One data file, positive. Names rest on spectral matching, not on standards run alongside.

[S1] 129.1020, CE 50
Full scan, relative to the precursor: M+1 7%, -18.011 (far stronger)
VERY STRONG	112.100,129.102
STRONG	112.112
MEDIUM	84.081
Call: Ion formula C6H13N2O+; adduct and structure open. Retention time: 518 s.
Peak formulas, by exact mass: m/z 129.102 C6H13N2O+ precursor | m/z 84.081 C5H10N+ (CH3NO lost)
Possible structures for C6H12N2O [M+H]+ (probability): 1-oxido-4-aza-1-azoniabicyclo[2.2.2]octane, [O-][N+]12CCN(CC1)CC2, p=0.22 | 6-hydroxy-1,6-diazabicyclo[3.2.1]octane, ON1CN2CCCC1C2, p=0.04 | not listed, p=0.74

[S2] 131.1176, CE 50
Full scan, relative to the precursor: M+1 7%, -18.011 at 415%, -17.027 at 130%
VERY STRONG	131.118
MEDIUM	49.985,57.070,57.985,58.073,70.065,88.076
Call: Ion formula C6H15N2O+; adduct and structure open. Retention time: 518 s.
Peak formulas, by exact mass: m/z 131.118 C6H15N2O+ precursor | m/z 88.076 C4H10NO+ (C2H5N lost) | m/z 70.065 C4H8N+ (C2H7NO lost) | m/z 57.070 C4H9+ (C2H6N2O lost)

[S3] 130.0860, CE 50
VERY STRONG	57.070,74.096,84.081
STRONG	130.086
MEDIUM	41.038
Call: Likely formula C6H11NO2 ([M+H]+, ion C6H12NO2+). Retention time: 519 s.
Peak formulas, by exact mass: m/z 130.086 C6H12NO2+ precursor | m/z 84.081 C5H10N+ (CH2O2 lost) | m/z 74.096 C4H12N+ (C2O2 lost) | m/z 57.070 C4H9+ (C2H3NO2 lost) | m/z 41.038 C3H5+ (C3H7NO2 lost)
Possible structures for C6H11NO2 [M+H]+ (probability): Pipecolic acid, O=C(O)C1CCCCN1, p=0.21 | 2-imino-4-methylpentanoic acid, CC(C)CC(=N)C(=O)O, p=0.03 | not listed, p=0.76

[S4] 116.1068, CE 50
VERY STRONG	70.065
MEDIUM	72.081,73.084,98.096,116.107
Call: Ion formula C6H14NO+; adduct and structure open. Retention time: 520 s.
Peak formulas, by exact mass: m/z 116.107 C6H14NO+ precursor | m/z 98.096 C6H12N+ (H2O lost) | m/z 72.081 C4H10N+ (C2H4O lost) | m/z 70.065 C4H8N+ (C2H6O lost)

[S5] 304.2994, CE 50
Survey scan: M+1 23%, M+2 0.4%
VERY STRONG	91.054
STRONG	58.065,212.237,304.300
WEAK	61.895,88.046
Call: Ion formula C21H38N+; adduct and structure open. Likely class: Benzene and substituted derivatives. Retention time: 520 s.
Peak formulas, by exact mass: m/z 304.300 C21H38N+ precursor | m/z 212.237 C14H30N+ (C7H8 lost) | m/z 91.054 C7H7+ | m/z 58.065 C3H8N+

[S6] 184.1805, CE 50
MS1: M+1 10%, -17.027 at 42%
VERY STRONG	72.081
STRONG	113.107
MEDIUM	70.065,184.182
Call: Ion formula C10H22N3+; adduct and structure open. Retention time: 520 s.
Peak formulas, by exact mass: m/z 184.182 C10H22N3+ precursor | m/z 113.107 C6H13N2+ (C4H9N lost) | m/z 72.081 C4H10N+ | m/z 70.065 C4H8N+

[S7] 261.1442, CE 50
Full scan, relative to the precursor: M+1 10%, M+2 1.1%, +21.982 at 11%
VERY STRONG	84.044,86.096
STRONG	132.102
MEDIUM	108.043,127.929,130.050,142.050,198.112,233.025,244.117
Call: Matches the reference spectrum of gamma-Glutamylleucine. Formula C11H20N2O5, ion [M+H]+, structure CC(C)CC(NC(=O)CCC(N)C(=O)O)C(=O)O. Isomers are not excluded. (Organic acids and derivatives / Carboxylic acids and derivatives). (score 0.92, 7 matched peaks). Retention time: 520 s.
Peak formulas, by exact mass: m/z 198.112 C10H16NO3+ (CH5NO2 lost) | m/z 142.050 C6H8NO3+ | m/z 132.102 C6H14NO2+ | m/z 130.050 C5H8NO3+ | m/z 86.096 C5H12N+ | m/z 84.044 C4H6NO+

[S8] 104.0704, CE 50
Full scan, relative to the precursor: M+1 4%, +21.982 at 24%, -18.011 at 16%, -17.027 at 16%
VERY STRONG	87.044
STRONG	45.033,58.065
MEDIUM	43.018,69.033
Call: Formula C4H9NO2, ion [M+H]+. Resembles gamma-Aminobutyric acid (NCCCC(=O)O) but not peak for peak; possibly an isomer. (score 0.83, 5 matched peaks). Retention time: 520 s.
Peak formulas, by exact mass: m/z 87.044 C4H7O2+ (NH3 lost) | m/z 69.033 C4H5O+ (H2O + NH3 lost) | m/z 58.065 C3H8N+ (CH2O2 lost) | m/z 45.033 C2H5O+ (C2H5NO lost) | m/z 43.018 C2H3O+ (C2H7NO lost)

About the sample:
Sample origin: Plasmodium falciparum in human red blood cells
Acquired on: Thermo Orbitrap Exploris 240
Health: infected
Strain: PfD7-GFP
Material: red blood cells
Treatment: vehicle (DMSO)
Time: 8 h
Sample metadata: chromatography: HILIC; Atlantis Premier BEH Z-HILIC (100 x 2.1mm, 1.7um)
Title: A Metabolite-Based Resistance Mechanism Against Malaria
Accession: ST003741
